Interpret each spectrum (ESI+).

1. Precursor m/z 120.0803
    42.0332, 0.02
    43.0405, 0.02
    44.0478, 0.04
    50.0141, 0.06
    51.0223, 1.00 "C4H3+ (loss of C4H7N)"
    51.0579, 0.03
    51.0678, 0.01
    63.0223, 0.09 "C5H3+ (loss of C3H7N)"
    65.0379, 0.41 "C5H5+ (loss of C3H5N)"
    65.0781, 0.01
    77.0381, 0.89 "C6H5+ (loss of C2H5N)"
    77.0704, 0.03
    77.0950, 0.03
    78.0462, 0.04
    80.9635, 0.06
    91.0544, 0.20 "C7H7+ (loss of CH3N)"
    93.0572, 0.03
    102.0468, 0.14 "C8H6+•"
Annotation: Composition C8H10N+; not identified further. Likely class: Benzene and substituted derivatives. Confidence 1.00. Observed at 0.6 min.

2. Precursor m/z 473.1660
    85.0283, 0.12 "C4H5O2+"
    97.0282, 0.07 "C5H5O2+"
    103.0397, 0.07 "C4H7O3+"
    127.0391, 0.30 "C6H7O3+"
    145.0494, 0.45 "C6H9O4+"
    149.0601, 0.05 "C9H9O2+"
    163.0608, 0.19 "C6H11O5+"
    167.0703, 1.00 "C9H11O3+"
    168.0728, 0.05
    187.0604, 0.06 "C8H11O5+"
    191.0693, 0.09 "C11H11O3+"
    209.0812, 0.13 "C11H13O4+"
    233.0803, 0.10 "C13H13O4+"
    257.0812, 0.04
    271.0812, 0.06 "C12H15O7+"
    289.0900, 0.07 "C12H17O8+"
    307.1023, 0.04
    473.1657, 0.04 "C21H29O12+ (precursor)"
Annotation: Likely formula C21H28O12 ([M+H]+, ion C21H29O12+). Likely class: Saccharolipids. Confidence 0.93. Observed at 1.4 min.
Structure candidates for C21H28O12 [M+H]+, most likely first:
- 0.08 COc1cc(C(C)=O)ccc1OC1OC(COC(=O)CC(C)(O)CC(=O)O)C(O)C(O)C1O (in silico)
- 0.03 COc1ccc(C(C)=O)c(OC2OC(COC(=O)CC(C)(O)CC(=O)O)C(O)C(O)C2O)c1 (in silico)
- 0.89 not listed

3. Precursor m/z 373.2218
    43.0172, 0.18 "C2H3O+"
    55.0534, 0.19 "C4H7+"
    67.0541, 0.65 "C5H7+"
    69.0331, 0.31 "C4H5O+"
    69.0693, 0.32 "C5H9+"
    81.0700, 0.23 "C6H9+"
    93.0699, 0.21 "C7H9+"
    95.0858, 0.51 "C7H11+"
    107.0856, 0.29 "C8H11+"
    109.0640, 0.20 "C7H9O+"
    109.1010, 1.00 "C8H13+"
    119.0855, 0.39 "C9H11+"
    123.1174, 0.13 "C9H15+"
    133.1013, 0.17 "C10H13+"
    135.1165, 0.62 "C10H15+"
    137.0952, 0.31 "C9H13O+"
    151.1118, 0.21 "C10H15O+"
    217.0625, 0.13
Annotation: Likely formula C19H32O7 ([M+H]+, ion C19H33O7+). Likely class: Fatty Acyls. Confidence 0.99. Observed at 1.5 min.
Structure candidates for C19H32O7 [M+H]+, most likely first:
- 0.44 CC1=C(CCC(C)OC2OC(CO)C(O)C(O)C2O)C(C)(C)CC(=O)C1
- 0.12 Megastigm-5-en-4-one 9-glucoside, CC1=C(CCC(C)OC2OC(CO)C(O)C(O)C2O)C(C)(C)CCC1=O
- 0.44 not listed

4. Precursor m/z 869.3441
    120.0799, 0.16 "C8H10N+"
    122.0958, 0.12 "C8H12N+"
    138.0910, 0.96 "C8H12NO+"
    166.0857, 0.47 "C9H12NO2+"
    456.1785, 0.11
    462.1628, 0.10
    466.1968, 0.38 "C25H28N3O6+"
    492.1761, 0.76 "C26H26N3O7+"
    510.1869, 1.00
    554.2122, 0.24 "C28H32N3O9+"
    557.2395, 0.11
    585.2690, 0.15
    629.2653, 0.11
    631.2741, 0.12
    639.2441, 0.22 "C34H39O12+"
    657.2558, 0.53
    675.2646, 0.53
    707.2903, 0.19
Annotation: Likely formula C42H52N4O16 ([M+H]+, ion C42H53N4O16+). Likely class: Tetrapyrroles and derivatives. Confidence 0.91. Observed at 1.5 min.

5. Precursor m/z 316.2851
    43.0541, 0.12
    44.0489, 0.02
    56.0491, 0.01 "C3H6N+"
    57.0696, 0.44 "C4H9+"
    60.0443, 0.11 "C2H6NO+"
    70.0651, 0.06 "C4H8N+"
    71.0851, 0.29 "C5H11+"
    74.0597, 0.06 "C3H8NO+"
    85.1013, 0.14 "C6H13+"
    88.0755, 0.50 "C4H10NO+"
    106.0862, 1.00 "C4H12NO2+"
    134.0807, 0.03
    256.2634, 0.47
    257.2669, 0.02
    280.2634, 0.02
    298.2731, 0.02 "C18H36NO2+ (loss of H2O)"
    298.3102, 0.03
    316.2848, 0.37 "C18H38NO3+ (precursor)"
Annotation: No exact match. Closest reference: Thr-C14:0, CCCCCCCCCCCCCC(=O)NC(C(=O)O)C(C)O ([M+H]+ 330.2639), shifted by -13.9793 (+H2 -O). 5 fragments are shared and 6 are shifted. Ion C18H38NO3+, neutral C18H37NO3. Treat the relationship as a lead only. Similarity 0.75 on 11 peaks. Observed at 1.7 min.

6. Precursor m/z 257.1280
    92.0487, 0.41 "C6H6N+"
    120.0449, 0.19 "C7H6NO+"
    146.0933, 0.15
    154.0658, 0.16 "C11H8N+"
    156.0807, 0.19 "C11H10N+"
    168.0810, 0.18 "C12H10N+ (loss of C3H7NO2)"
    185.1191, 0.17 "C13H15N+•"
    199.0859, 0.17 "C12H11N2O+ (loss of C3H6O)"
    200.0944, 0.43 "C12H12N2O+•"
    201.1372, 0.40 "C13H17N2+ (loss of C2O2)"
    211.0867, 0.18 "C13H11N2O+ (loss of C2H6O)"
    214.1221, 0.18 "C14H16NO+ (loss of HNCO)"
    227.0812, 0.32 "C13H11N2O2+ (loss of C2H6)"
    228.0900, 0.53 "C13H12N2O2+•"
    229.1330, 1.00 "C14H17N2O+ (loss of CO)"
    240.1017, 0.19 "C15H14NO2+ (loss of NH3)"
    241.0991, 0.53
    242.1049, 0.86 "C14H14N2O2+•"
Annotation: Composition C15H17N2O2+; not identified further. Confidence 0.99. Observed at 1.7 min.

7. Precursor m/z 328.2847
    41.0376, 0.07
    42.0336, 0.08
    43.0539, 0.05
    44.0490, 0.09
    55.0536, 0.19 "C4H7+"
    56.0494, 0.27 "C3H6N+"
    57.0697, 0.04 "C4H9+"
    60.0441, 0.71 "C2H6NO+"
    67.0540, 0.18 "C5H7+"
    68.0492, 0.04
    69.0697, 0.09 "C5H9+"
    72.0440, 0.08
    74.0599, 1.00 "C3H8NO+"
    74.1024, 0.04
    79.0542, 0.04
    81.0693, 0.11 "C6H9+"
    91.0537, 0.07
    93.0695, 0.06 "C7H9+"
Annotation: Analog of 3-hydroxyhexadecanoyl serine (CCCCCCCCCCCCCC(O)CC(=O)NC(CO)C(=O)O); mass difference -31.9898, -O2. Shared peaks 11, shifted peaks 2. Likely C19H37NO3, observed as [M+H]+. Treat the relationship as a lead only. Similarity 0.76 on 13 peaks. Observed at 1.8 min.

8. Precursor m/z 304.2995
    43.0534, 0.01
    57.0696, 0.03
    58.0649, 0.24 "C3H8N+"
    65.0397, 0.01
    91.0541, 0.92 "C7H7+"
    91.1027, 0.03
    92.0569, 0.02
    95.0488, 0.01
    123.1180, 0.01
    134.9766, 0.01
    159.0442, 0.01
    172.0059, 0.01
    183.0667, 0.01
    212.2373, 0.59 "C14H30N+ (loss of C7H8)"
    233.1124, 0.03
    249.0779, 0.01
    256.2628, 0.02
    304.2997, 1.00 "C21H38N+ (precursor)"
Annotation: [M]+ of C21H38N: Benzododecinium, CCCCCCCCCCCC[N+](C)(C)Cc1ccccc1, or an isomer much like it. Likely class: Benzene and substituted derivatives. Confidence 0.96. Observed at 1.8 min.
Structure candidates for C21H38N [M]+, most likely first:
- 0.96 Benzododecinium, CCCCCCCCCCCC[N+](C)(C)Cc1ccccc1
- 0.04 not listed

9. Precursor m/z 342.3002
    57.0704, 0.01 "C4H9+"
    60.0438, 0.25 "C2H6NO+"
    71.0844, 0.01 "C5H11+"
    82.0646, 0.03 "C5H8N+"
    83.0848, 0.02 "C6H11+"
    88.0754, 0.17 "C4H10NO+"
    209.0837, 0.03
    225.0779, 0.02
    245.2264, 0.02 "C18H29+ (loss of C2H11NO3)"
    262.1031, 0.02
    263.1219, 0.02
    263.2391, 0.03
    270.1333, 0.02
    280.2632, 0.13 "C18H34NO+ (loss of C2H6O2)"
    298.2745, 0.22 "C18H36NO2+ (loss of C2H4O)"
    306.2765, 0.02 "C20H36NO+ (loss of 2 H2O)"
    324.2897, 0.04 "C20H38NO2+ (loss of H2O)"
    342.3002, 1.00 "C20H40NO3+ (precursor)"
Annotation: Composition C20H40NO3+; not identified further. Confidence 0.97. Observed at 1.8 min.

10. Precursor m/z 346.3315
    43.0539, 0.10 "C3H7+"
    44.0484, 0.04 "C2H6N+"
    45.0330, 0.09 "C2H5O+"
    56.0495, 0.21 "C3H6N+"
    57.0696, 0.20 "C4H9+"
    58.0638, 0.07
    60.0442, 0.04
    71.0840, 0.06
    74.0600, 0.14 "C3H8NO+"
    84.9593, 0.05
    85.1001, 0.04
    88.0750, 1.00 "C4H10NO+"
    89.0775, 0.04
    91.0537, 0.04
    118.0857, 0.10 "C5H12NO2+"
    153.0652, 0.06
    176.0356, 0.04
    298.3082, 0.12 "C19H40NO+ (loss of CH4O2)"
Annotation: Composition C20H44NO3+; not identified further. Likely class: Organonitrogen compounds. Confidence 0.98. Observed at 1.9 min.

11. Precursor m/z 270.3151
    43.0380, 0.02
    43.0537, 0.09 "C3H7+"
    46.0647, 0.12 "C2H8N+"
    57.0695, 0.12 "C4H9+"
    69.0694, 0.02 "C5H9+"
    71.0847, 0.05 "C5H11+"
    85.1013, 0.05 "C6H13+"
    105.0715, 0.02
    108.0454, 0.02
    108.9976, 0.02
    121.0983, 0.01
    135.0119, 0.01
    140.9634, 0.01
    196.0713, 0.02
    211.1464, 0.02
    255.1056, 0.01
    256.1149, 0.01
    270.3150, 1.00 "C18H40N+ (precursor)"
Annotation: Composition C18H40N+; not identified further. Likely class: Organonitrogen compounds. Confidence 1.00. Observed at 2.1 min.

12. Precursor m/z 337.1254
    95.0856, 0.04 "C7H11+"
    109.1013, 0.07 "C8H13+"
    113.0585, 0.03
    114.0625, 0.06
    114.0734, 0.02
    129.0646, 0.04
    132.9931, 0.05
    167.0307, 0.21 "C6H8NaO4+"
    176.0748, 0.07
    193.0832, 0.20 "C9H14NaO3+"
    209.0811, 0.04 "C11H13O4+"
    265.1047, 0.87
    266.1010, 0.04
    267.0367, 0.02
    270.1054, 0.05
    277.1733, 0.06
    308.1412, 0.09
    337.1249, 1.00 "C15H22NaO7+ (precursor)"
Annotation: Likely formula C15H22O7 ([M+Na]+, ion C15H22NaO7+). Confidence 0.92. Observed at 2.1 min.

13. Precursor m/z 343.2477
    55.0532, 0.04 "C4H7+"
    57.0696, 0.05 "C4H9+"
    83.0851, 0.09 "C6H11+"
    97.0642, 0.06 "C6H9O+"
    115.0758, 0.04 "C6H11O2+"
    135.1151, 0.05
    194.0507, 0.04
    201.1630, 0.04
    205.1952, 0.13 "C15H25+"
    222.0784, 0.04
    223.2058, 0.08 "C15H27O+"
    269.2106, 0.33 "C16H29O3+ (loss of C3H6O2)"
    302.0562, 0.04
    322.6668, 0.05
    323.1721, 0.12
    323.6809, 0.04
    325.2383, 0.18 "C19H33O4+ (loss of H2O)"
    343.2466, 1.00 "C19H35O5+ (precursor)"
Annotation: Composition C19H35O5+; not identified further. Confidence 0.92. Observed at 2.1 min.
Structure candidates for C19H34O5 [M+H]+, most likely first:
- 0.15 2-(hydroxymethyl)-1,4-dioxacycloicosane-5,20-dione, O=C1CCCCCCCCCCCCCCC(=O)OC(CO)CO1
- 0.06 16-(oxiran-2-ylmethoxy)-16-oxohexadecanoic acid, O=C(O)CCCCCCCCCCCCCCC(=O)OCC1CO1
- 0.06 2,2,14,14-tetramethyl-8-oxopentadecanedioic acid, CC(C)(CCCCCC(=O)CCCCCC(C)(C)C(=O)O)C(=O)O
- 0.04 9-(oxiran-2-ylmethoxycarbonyl)pentadecanoic acid, CCCCCCC(CCCCCCCC(=O)O)C(=O)OCC1CO1
- 0.69 not listed

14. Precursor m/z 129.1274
    41.0375, 0.15 "C3H5+ (loss of C5H12O)"
    43.0165, 0.03
    43.0366, 0.07
    43.0534, 0.23 "C3H7+ (loss of C5H10O)"
    55.0535, 0.26 "C4H7+ (loss of C4H10O)"
    57.0693, 0.25 "C4H9+ (loss of C4H8O)"
    59.0482, 0.04
    69.0691, 1.00 "C5H9+ (loss of C3H8O)"
    71.0499, 0.04
    71.0843, 0.08 "C5H11+ (loss of C3H6O)"
    73.0644, 0.64 "C4H9O+ (loss of C4H8)"
    83.0862, 0.08 "C6H11+ (loss of C2H6O)"
    84.0432, 0.03
    84.0806, 0.02
    85.0998, 0.06
    100.9316, 0.03
    111.1160, 0.38 "C8H15+ (loss of H2O)"
    129.1270, 0.08 "C8H17O+ (precursor)"
Annotation: Composition C8H17O+; not identified further. Confidence 0.99. Observed at 2.3 min.

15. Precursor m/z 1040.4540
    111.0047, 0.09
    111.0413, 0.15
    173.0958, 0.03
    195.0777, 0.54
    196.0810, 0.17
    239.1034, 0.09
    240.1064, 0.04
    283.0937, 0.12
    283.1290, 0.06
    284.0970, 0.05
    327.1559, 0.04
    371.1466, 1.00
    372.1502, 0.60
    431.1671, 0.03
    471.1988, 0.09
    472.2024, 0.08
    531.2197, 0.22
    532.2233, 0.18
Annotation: No annotation. Observed at 2.6 min.

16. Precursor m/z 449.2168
    43.0172, 0.78 "C2H3O+"
    55.0537, 0.76 "C4H7+"
    83.0486, 0.30 "C5H7O+"
    105.0696, 0.22 "C8H9+"
    123.0436, 0.46 "C7H7O2+"
    123.0793, 0.17 "C8H11O+"
    128.0623, 0.23 "C10H8+•"
    145.1006, 1.00 "C11H13+"
    159.0800, 0.19 "C11H11O+"
    161.0966, 0.18 "C11H13O+"
    171.0801, 0.38 "C12H11O+"
    173.0957, 0.62 "C12H13O+"
    182.0713, 0.20 "C13H10O+•"
    191.0697, 0.38 "C11H11O3+"
    191.1064, 0.55 "C12H15O2+"
    197.0965, 0.36 "C14H13O+"
    215.1072, 0.18 "C14H15O2+"
    243.1019, 0.24 "C15H15O3+"
Annotation: Likely formula C24H32O8 ([M+H]+, ion C24H33O8+). Confidence 0.96. Observed at 2.6 min.

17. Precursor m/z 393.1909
    43.0173, 0.48 "C2H3O+"
    43.0539, 1.00 "C3H7+"
    71.0850, 0.30 "C5H11+"
    79.0536, 0.14 "C6H7+"
    91.0531, 0.23 "C7H7+"
    93.0691, 0.18 "C7H9+"
    119.0849, 0.28 "C9H11+"
    128.0619, 0.36 "C10H8+•"
    129.0692, 0.13 "C10H9+"
    143.0853, 0.24 "C11H11+"
    145.0644, 0.15 "C10H9O+"
    146.0722, 0.22 "C10H10O+•"
    147.0793, 0.42 "C10H11O+"
    159.0805, 0.20 "C11H11O+"
    161.0962, 0.32 "C11H13O+"
    185.0953, 0.18 "C13H13O+"
    187.0755, 0.16 "C12H11O2+"
    189.0899, 0.19 "C12H13O2+"
Annotation: Likely formula C21H28O7 ([M+H]+, ion C21H29O7+). Confidence 0.94. Observed at 2.8 min.

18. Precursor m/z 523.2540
    43.0173, 0.19 "C2H3O+"
    55.0538, 0.78 "C4H7+"
    57.0694, 0.67 "C4H9+"
    83.0485, 0.49 "C5H7O+"
    105.0698, 0.20 "C8H9+"
    123.0794, 0.11 "C8H11O+"
    145.1009, 1.00 "C11H13+"
    155.0854, 0.23 "C12H11+"
    158.0714, 0.19 "C11H10O+•"
    160.0875, 0.17 "C11H12O+•"
    163.1112, 0.11 "C11H15O+"
    171.0815, 0.19
    173.0953, 0.45 "C12H13O+"
    187.1114, 0.11 "C13H15O+"
    189.1280, 0.16 "C13H17O+"
    191.1061, 0.22 "C12H15O2+"
    215.1075, 0.20 "C14H15O2+"
    233.1160, 0.14 "C14H17O3+"
Annotation: Likely formula C27H38O10 ([M+H]+, ion C27H39O10+). Confidence 0.95. Observed at 2.9 min.
Structure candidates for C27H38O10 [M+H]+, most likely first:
- 0.20 Trilobolide, CC=C(C)C(=O)OC1CC2C(=C1C)C1OC(=O)C(C)(O)C1(O)C(OC(=O)C(C)CC)CC2(C)OC(C)=O
- 0.03 C=C(C)C1(O)C(OC(=O)C(C)CC)CC2C(OC(C)=O)C(OC(=O)C=C(C)C)C(O)C3C(=O)OC1C23C
- 0.77 not listed

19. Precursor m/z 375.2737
    81.0692, 0.03
    95.0850, 0.04
    121.1011, 0.02
    135.1150, 0.03
    149.1322, 0.05 "C11H17+"
    205.1948, 0.08 "C15H25+"
    215.1784, 0.03
    223.2053, 0.06 "C15H27O+"
    251.1997, 0.05
    255.2326, 0.03
    269.2104, 0.15 "C16H29O3+"
    283.2272, 0.48 "C17H31O3+ (loss of C3H8O3)"
    325.2373, 0.31 "C19H33O4+ (loss of CH6O2)"
    339.2843, 0.02
    343.2474, 0.17 "C19H35O5+ (loss of CH4O)"
    357.2636, 1.00 "C20H37O5+ (loss of H2O)"
    357.3534, 0.03
    358.2666, 0.03
Annotation: Likely formula C20H38O6 ([M+H]+, ion C20H39O6+). Likely class: Glycerolipids. Confidence 0.95. Observed at 2.9 min.
Structure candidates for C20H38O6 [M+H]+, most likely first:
- 0.20 COC(=O)CCCCCCCCCCCCCCC(=O)OCC(O)CO (in silico)
- 0.80 not listed

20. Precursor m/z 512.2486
    43.0530, 0.05 "C3H7+"
    71.0487, 0.05 "C4H7O+"
    83.0495, 0.04
    159.1013, 0.84 "C8H15O3+"
    159.1618, 0.03
    187.0959, 0.27 "C9H15O4+"
    208.0707, 0.01
    209.0801, 0.08 "C11H13O4+"
    235.0556, 0.02
    261.1115, 0.09 "C15H17O4+"
    263.0909, 0.01
    279.1224, 0.13 "C15H19O5+"
    323.1122, 0.03
    377.1593, 0.21 "C20H25O7+"
    378.1651, 0.01
    395.1702, 1.00 "C20H27O8+"
    395.2710, 0.03
    396.1712, 0.03
Annotation: Likely formula C25H34O10 ([M+NH4]+, ion C25H38NO10+). Likely class: Benzodioxoles. Confidence 0.95. Observed at 3.1 min.
Structure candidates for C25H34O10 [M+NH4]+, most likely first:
- 0.14 CC=C(C)C(=O)OC(c1cc(OC)c2c(c1)OCO2)C(C)OC(=O)C(C)(O)C(C)OC(=O)CCC
- 0.86 not listed

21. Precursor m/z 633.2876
    83.0089, 0.06
    237.0895, 0.15
    253.0837, 0.09
    255.0978, 0.29 "C14H16NaO3+"
    281.0789, 0.10
    281.1143, 0.05 "C16H18NaO3+"
    325.1397, 0.11 "C18H22NaO4+"
    337.1745, 0.06 "C20H26NaO3+"
    341.1354, 0.21
    355.1867, 0.11 "C20H28NaO4+"
    369.1311, 0.75 "C19H22NaO6+"
    381.2030, 0.15
    387.1408, 0.20
    429.1517, 0.20 "C21H26NaO8+"
    513.2453, 1.00
    514.2525, 0.08
    573.2672, 0.77 "C29H42NaO10+ (loss of C2H4O2)"
    633.2893, 0.85 "C31H46NaO12+ (precursor)"
Annotation: Likely formula C31H46O12 ([M+Na]+, ion C31H46NaO12+). Likely class: Carboxylic acids and derivatives. Confidence 0.97. Observed at 3.2 min.

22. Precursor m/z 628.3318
    43.0175, 0.17 "C2H3O+"
    57.0698, 0.30 "C4H9+"
    127.1113, 0.46 "C8H15O+"
    143.0848, 0.54 "C11H11+"
    161.0956, 0.33 "C11H13O+"
    169.0642, 0.25 "C12H9O+"
    189.0908, 0.48 "C12H13O2+"
    205.0859, 0.14 "C12H13O3+"
    213.0900, 0.40 "C14H13O2+"
    215.1064, 0.14 "C14H15O2+"
    217.0858, 0.58 "C13H13O3+"
    231.1010, 0.64 "C14H15O3+"
    251.0904, 0.26 "C13H15O5+"
    259.0954, 0.28 "C15H15O4+"
    277.1072, 1.00 "C15H17O5+"
    347.1463, 0.19 "C19H23O6+"
    377.1934, 0.23 "C21H29O6+"
    491.2641, 0.37 "C27H39O8+"
Annotation: Likely formula C31H46O12 ([M+NH4]+, ion C31H50NO12+). Likely class: Carboxylic acids and derivatives. Another ion of the same compound would help confirm this. Confidence 0.90. Observed at 3.2 min.

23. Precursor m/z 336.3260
    41.0372, 0.24
    43.0540, 0.37 "C3H7+"
    44.0127, 0.08 "CH2NO+"
    53.0381, 0.08 "C4H5+"
    55.0170, 0.08 "C3H3O+"
    55.0534, 0.89 "C4H7+"
    57.0688, 0.12 "C4H9+"
    67.0536, 0.67 "C5H7+"
    69.0691, 1.00 "C5H9+"
    79.0535, 0.08 "C6H7+"
    81.0691, 0.55 "C6H9+"
    83.0849, 0.36 "C6H11+"
    85.1009, 0.08 "C6H13+"
    91.0541, 0.40 "C7H7+"
    93.0689, 0.10 "C7H9+"
    95.0843, 0.34 "C7H11+"
    105.0698, 0.10 "C8H9+"
    109.1003, 0.33 "C8H13+"
Annotation: Composition C22H42NO+; not identified further. Confidence 0.99. Observed at 3.8 min.

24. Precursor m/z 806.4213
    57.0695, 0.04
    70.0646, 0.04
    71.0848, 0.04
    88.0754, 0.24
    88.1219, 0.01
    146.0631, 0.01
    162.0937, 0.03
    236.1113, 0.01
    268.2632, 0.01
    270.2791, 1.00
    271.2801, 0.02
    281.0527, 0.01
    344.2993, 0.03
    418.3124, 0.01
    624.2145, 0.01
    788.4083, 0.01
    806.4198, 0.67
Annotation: Not annotated. Observed at 4.0 min.

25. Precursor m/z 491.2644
    43.0174, 0.58 "C2H3O+"
    43.0529, 0.12
    57.0694, 1.00 "C4H9+"
    81.0677, 0.11
    109.1009, 0.19 "C8H13+"
    128.0621, 0.15 "C10H8+•"
    142.0769, 0.16 "C11H10+•"
    143.0849, 0.70 "C11H11+"
    147.0794, 0.22 "C10H11O+"
    160.0879, 0.24 "C11H12O+•"
    161.0960, 0.33 "C11H13O+"
    170.0714, 0.24 "C12H10O+•"
    171.0780, 0.15
    188.0833, 0.13 "C12H12O2+•"
    189.0905, 0.46 "C12H13O2+"
    195.0808, 0.15 "C14H11O+"
    213.0897, 0.20 "C14H13O2+"
    231.1015, 0.17 "C14H15O3+"
Annotation: Composition C27H39O8+; not identified further. Confidence 0.93. Observed at 4.2 min.

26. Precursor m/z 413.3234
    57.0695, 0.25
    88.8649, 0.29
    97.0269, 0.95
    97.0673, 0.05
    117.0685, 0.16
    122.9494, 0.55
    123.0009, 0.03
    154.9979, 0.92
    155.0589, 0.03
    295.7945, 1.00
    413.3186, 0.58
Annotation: Unassigned. Observed at 4.8 min.

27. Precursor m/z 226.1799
    41.0382, 0.70 "C3H5+"
    43.0541, 0.36 "C3H7+"
    44.0132, 0.15 "CH2NO+"
    53.0376, 0.07 "C4H5+"
    55.0167, 0.18 "C3H3O+"
    55.0537, 0.78 "C4H7+"
    57.0690, 0.19 "C4H9+"
    58.9432, 0.08
    67.0539, 1.00 "C5H7+"
    69.0707, 0.15 "C5H9+"
    72.0437, 0.10 "C3H6NO+"
    77.0393, 0.47 "C6H5+"
    79.0536, 0.66 "C6H7+"
    81.0691, 0.17 "C6H9+"
    91.0532, 0.13 "C7H7+"
    93.0696, 0.17 "C7H9+"
    105.0674, 0.08
    131.0859, 0.20 "C10H11+ (loss of C3H13NO2)"
Annotation: Composition C13H24NO2+; not identified further. Confidence 0.99. Observed at 5.0 min.

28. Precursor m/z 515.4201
    81.0682, 0.04
    146.0589, 0.05 "C9H8NO+"
    148.0758, 0.13 "C9H10NO+"
    153.1672, 0.03
    158.0588, 0.27 "C10H8NO+"
    159.0635, 0.04
    176.0714, 0.02
    340.3609, 0.05
    394.3666, 0.45 "C25H48NO2+"
    458.3966, 0.03
    470.3929, 0.04
    487.4251, 1.00 "C31H55N2O2+ (loss of CO)"
    487.5352, 0.03
    487.7072, 0.02
    488.4291, 0.03
    497.4083, 0.28 "C32H53N2O2+ (loss of H2O)"
    499.1575, 0.02
    515.4205, 0.68 "C32H55N2O3+ (precursor)"
Annotation: Likely formula C32H54N2O3 ([M+H]+, ion C32H55N2O3+). Confidence 0.97. Observed at 6.9 min.
Structure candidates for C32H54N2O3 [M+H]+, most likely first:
- 0.15 CCCCCCCCCCCCCCCCCCCCCC(=O)NCCc1c[nH]c2ccc(O)c(O)c12 (in silico)
- 0.05 CCCCCCCCCCCCCCCCCCCCCC(=O)NCCc1c[nH]c2cc(O)c(O)cc12 (in silico)
- 0.80 not listed

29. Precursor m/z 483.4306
    91.0530, 0.03
    144.0803, 1.00 "C10H10N+"
    144.1425, 0.03
    144.1736, 0.01
    145.0833, 0.05
    145.8123, 0.01
    161.1066, 0.23 "C10H13N2+"
    162.1092, 0.04
    178.1161, 0.04
    186.2219, 0.05
    340.3609, 0.02
    438.4150, 0.02
    466.4039, 0.12 "C32H52NO+ (loss of NH3)"
    483.4309, 0.21 "C32H55N2O+ (precursor)"
Annotation: C32H54N2O, seen as [M+H]+. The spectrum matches Tryptamide 482.4, c12ccccc1[nH]cc2CCN=C(O)CCCCCCCCCCCCCCCCCCCCC (MSI level 2). Chain, branch and double-bond positions are not determined. Class: Indoles and derivatives. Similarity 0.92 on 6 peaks. Observed at 7.1 min.

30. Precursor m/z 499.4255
    84.0441, 0.24 "C4H6NO+"
    95.0878, 0.08
    111.1167, 0.06
    123.1190, 0.08
    132.0442, 0.08 "C8H6NO+"
    132.0783, 0.06
    151.1471, 0.04
    158.0600, 0.06
    159.0919, 1.00 "C10H11N2+"
    160.0752, 0.33 "C10H10NO+"
    160.0901, 0.14
    177.1022, 0.48 "C10H13N2O+"
    177.1413, 0.03
    323.3264, 0.04
    340.3548, 0.03
    481.4167, 0.41 "C32H53N2O+ (loss of H2O)"
    482.4168, 0.10
    499.4268, 0.64 "C32H55N2O2+ (precursor)"
Annotation: C32H54N2O2, [M+H]+: N-behenoyl-5-hydroxytryptamide or an isomer (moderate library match). CCCCCCCCCCCCCCCCCCCCCC(=O)NCCc1c[nH]c2ccc(O)cc12 Chain isomers are possible. Belongs to Organoheterocyclic compounds / Indoles and derivatives. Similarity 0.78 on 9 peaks. Observed at 7.1 min.

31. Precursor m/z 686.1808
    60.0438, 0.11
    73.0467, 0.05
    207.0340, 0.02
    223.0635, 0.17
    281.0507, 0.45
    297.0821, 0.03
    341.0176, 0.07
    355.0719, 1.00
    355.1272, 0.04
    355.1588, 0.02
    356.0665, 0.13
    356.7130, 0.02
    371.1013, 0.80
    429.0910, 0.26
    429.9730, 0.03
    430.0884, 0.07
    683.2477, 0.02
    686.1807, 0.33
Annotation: Not annotated. Observed at 7.3 min.

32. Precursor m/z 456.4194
    43.0542, 0.46 "C3H7+"
    45.0330, 0.48 "C2H5O+"
    57.0689, 0.99 "C4H9+"
    60.0445, 1.00 "C2H6NO+"
    67.0527, 0.36
    69.0699, 0.40 "C5H9+"
    81.0696, 0.22 "C6H9+"
    93.0690, 0.51 "C7H9+"
    95.0856, 0.81 "C7H11+"
    97.0998, 0.60
    105.0695, 0.39 "C8H9+"
    109.0997, 0.12
    133.1014, 0.20 "C10H13+"
    149.1325, 0.31 "C11H17+"
    175.1474, 0.54 "C13H19+"
    201.1609, 0.60
    257.2247, 0.22 "C19H29+"
    456.4225, 0.46 "C31H54NO+ (precursor)"
Annotation: Best ion formula, uncertain: C31H54NO+. Confidence 0.80. Observed at 8.4 min.

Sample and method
Organism or sample type: Thapsia garganica
Preparation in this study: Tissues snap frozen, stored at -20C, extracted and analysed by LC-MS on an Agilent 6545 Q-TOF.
Study: Thapsia Chemical Defense
